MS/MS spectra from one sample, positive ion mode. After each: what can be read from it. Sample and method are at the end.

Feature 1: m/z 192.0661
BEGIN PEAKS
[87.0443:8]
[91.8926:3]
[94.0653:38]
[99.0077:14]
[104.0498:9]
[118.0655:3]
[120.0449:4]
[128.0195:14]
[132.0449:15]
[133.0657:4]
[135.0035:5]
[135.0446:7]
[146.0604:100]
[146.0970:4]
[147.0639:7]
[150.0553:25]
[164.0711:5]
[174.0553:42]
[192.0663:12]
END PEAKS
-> Composition C10H10NO3+; not identified further. Confidence 1.00. RT 33 s.
Assigned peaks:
m/z 87.0443 C4H7O2+
m/z 94.0653 C6H8N+ (loss of C4H2O3)
m/z 99.0077 C4H3O3+ (loss of C6H7N)
m/z 104.0498 C7H6N+ (loss of C3H4O3)
m/z 120.0449 C7H6NO+ (loss of C3H4O2)
m/z 132.0449 C8H6NO+ (loss of C2H4O2)
m/z 135.0446 C8H7O2+ (loss of C2H3NO)
m/z 146.0604 C9H8NO+ (loss of CH2O2)
m/z 150.0553 C8H8NO2+ (loss of C2H2O)
m/z 164.0711 C9H10NO2+ (loss of CO)
m/z 174.0553 C10H8NO2+ (loss of H2O)
m/z 192.0663 C10H10NO3+ precursor

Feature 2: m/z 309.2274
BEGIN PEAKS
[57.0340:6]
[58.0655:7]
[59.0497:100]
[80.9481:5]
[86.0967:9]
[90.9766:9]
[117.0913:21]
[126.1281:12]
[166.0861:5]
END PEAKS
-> C15H33O6+; most likely C15H32O6 as [M+H]+. No structure assigned. Class: Organooxygen compounds. Confidence 0.97. RT 187 s.
Assigned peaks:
m/z 57.0340 C3H5O+
m/z 59.0497 C3H7O+
m/z 117.0913 C6H13O2+
Candidates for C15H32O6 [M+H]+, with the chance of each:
PPG (5), CC(O)COC(C)COC(C)COC(C)COC(C)CO, p=0.28
CC(O)COCC(C)OC(C)COCC(C)OC(C)CO, p=0.08
CC(O)COC(C)COCC(C)OCC(C)OCC(C)O, p=0.04
OCCCOCCCOCCCOCCCOCCCO, p=0.03
not listed, p=0.57

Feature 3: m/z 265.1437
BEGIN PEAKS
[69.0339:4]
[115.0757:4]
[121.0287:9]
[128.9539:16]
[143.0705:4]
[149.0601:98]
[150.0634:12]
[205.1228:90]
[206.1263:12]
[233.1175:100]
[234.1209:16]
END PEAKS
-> C15H21O4+; most likely C15H20O4 as [M+H]+. No structure assigned. Class: Organooxygen compounds. Confidence 0.98. RT 289 s.
Assigned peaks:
m/z 121.0287 C7H5O2+
m/z 149.0601 C9H9O2+
m/z 205.1228 C13H17O2+ (loss of C2H4O2)
m/z 233.1175 C14H17O3+ (loss of CH4O)
Candidates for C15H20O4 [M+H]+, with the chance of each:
methyl 6-(4-ethoxyphenyl)-6-oxohexanoate, CCOc1ccc(C(=O)CCCCC(=O)OC)cc1, p=0.44
not listed, p=0.56

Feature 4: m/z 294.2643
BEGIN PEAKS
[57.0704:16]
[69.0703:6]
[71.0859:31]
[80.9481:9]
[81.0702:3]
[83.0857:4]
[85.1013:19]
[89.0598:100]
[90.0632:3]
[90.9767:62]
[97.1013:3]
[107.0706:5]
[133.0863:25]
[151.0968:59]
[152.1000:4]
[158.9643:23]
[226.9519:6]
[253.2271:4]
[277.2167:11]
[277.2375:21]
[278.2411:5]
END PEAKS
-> C15H36NO4+; most likely C15H32O4 as [M+NH4]+. No structure assigned. Class: Organooxygen compounds. Confidence 0.99. RT 304 s.
Assigned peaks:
m/z 57.0704 C4H9+
m/z 69.0703 C5H9+
m/z 71.0859 C5H11+
m/z 85.1013 C6H13+
m/z 107.0706 C4H11O3+
m/z 151.0968 C6H15O4+
m/z 277.2375 C15H33O4+ (loss of NH3)
Candidates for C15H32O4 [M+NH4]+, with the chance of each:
2-[2-(2-nonoxyethoxy)ethoxy]ethanol, CCCCCCCCCOCCOCCOCCO, p=0.49
2-[2-[2-(7-methyloctoxy)ethoxy]ethoxy]ethanol, CC(C)CCCCCCOCCOCCOCCO, p=0.04
2-[2-[2-(6-methyloctoxy)ethoxy]ethoxy]ethanol, CCC(C)CCCCCOCCOCCOCCO, p=0.04
not listed, p=0.43

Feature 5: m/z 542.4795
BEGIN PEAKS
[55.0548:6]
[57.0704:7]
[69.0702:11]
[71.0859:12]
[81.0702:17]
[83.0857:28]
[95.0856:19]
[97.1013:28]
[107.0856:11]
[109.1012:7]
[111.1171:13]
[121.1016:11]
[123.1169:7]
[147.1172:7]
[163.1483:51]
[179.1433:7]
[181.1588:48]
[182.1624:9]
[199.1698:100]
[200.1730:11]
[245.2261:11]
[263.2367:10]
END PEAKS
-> Formula only (level 4): C32H60O5, [M+NH4]+. RT 448 s.
Assigned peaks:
m/z 55.0548 C4H7+
m/z 57.0704 C4H9+
m/z 69.0702 C5H9+
m/z 71.0859 C5H11+
m/z 81.0702 C6H9+
m/z 83.0857 C6H11+
m/z 95.0856 C7H11+
m/z 97.1013 C7H13+
m/z 107.0856 C8H11+
m/z 109.1012 C8H13+
m/z 111.1171 C8H15+
m/z 121.1016 C9H13+
m/z 123.1169 C9H15+
m/z 147.1172 C11H15+
m/z 163.1483 C12H19+
m/z 179.1433 C12H19O+
m/z 181.1588 C12H21O+
m/z 199.1698 C12H23O2+
m/z 245.2261 C18H29+
m/z 263.2367 C18H31O+

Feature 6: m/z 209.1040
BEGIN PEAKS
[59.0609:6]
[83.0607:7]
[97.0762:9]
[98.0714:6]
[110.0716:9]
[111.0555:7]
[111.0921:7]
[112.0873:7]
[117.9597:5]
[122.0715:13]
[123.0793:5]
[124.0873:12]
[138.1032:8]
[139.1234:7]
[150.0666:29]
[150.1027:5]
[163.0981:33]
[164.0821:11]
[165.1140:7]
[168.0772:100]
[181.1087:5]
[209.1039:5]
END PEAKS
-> Ion formula probably C9H13N4O2+. Confidence 0.88. RT 468 s.
Assigned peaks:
m/z 59.0609 C2H7N2+
m/z 83.0607 C4H7N2+
m/z 97.0762 C5H9N2+
m/z 98.0714 C4H8N3+
m/z 110.0716 C5H8N3+ (loss of C4H5NO2)
m/z 111.0555 C5H7N2O+ (loss of C4H6N2O)
m/z 111.0921 C6H11N2+ (loss of C3H2N2O2)
m/z 112.0873 C5H10N3+ (loss of C4H3NO2)
m/z 122.0715 C6H8N3+ (loss of C3H5NO2)
m/z 124.0873 C6H10N3+ (loss of C3H3NO2)
m/z 138.1032 C7H12N3+ (loss of C2HNO2)
m/z 150.0666 C7H8N3O+ (loss of C2H5NO)
m/z 150.1027 C8H12N3+ (loss of CHNO2)
m/z 163.0981 C8H11N4+ (loss of CH2O2)
m/z 164.0821 C8H10N3O+ (loss of CH3NO)
m/z 165.1140 C8H13N4+ (loss of CO2)
m/z 168.0772 C7H10N3O2+ (loss of C2H3N)
m/z 181.1087 C8H13N4O+ (loss of CO)
m/z 209.1039 C9H13N4O2+ precursor

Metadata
Species: Homo sapiens
Mass spectrometer: Q Exactive
This injection: material: serum
Title: U19 T1000 Serum Untargeted Metabolomics
MassIVE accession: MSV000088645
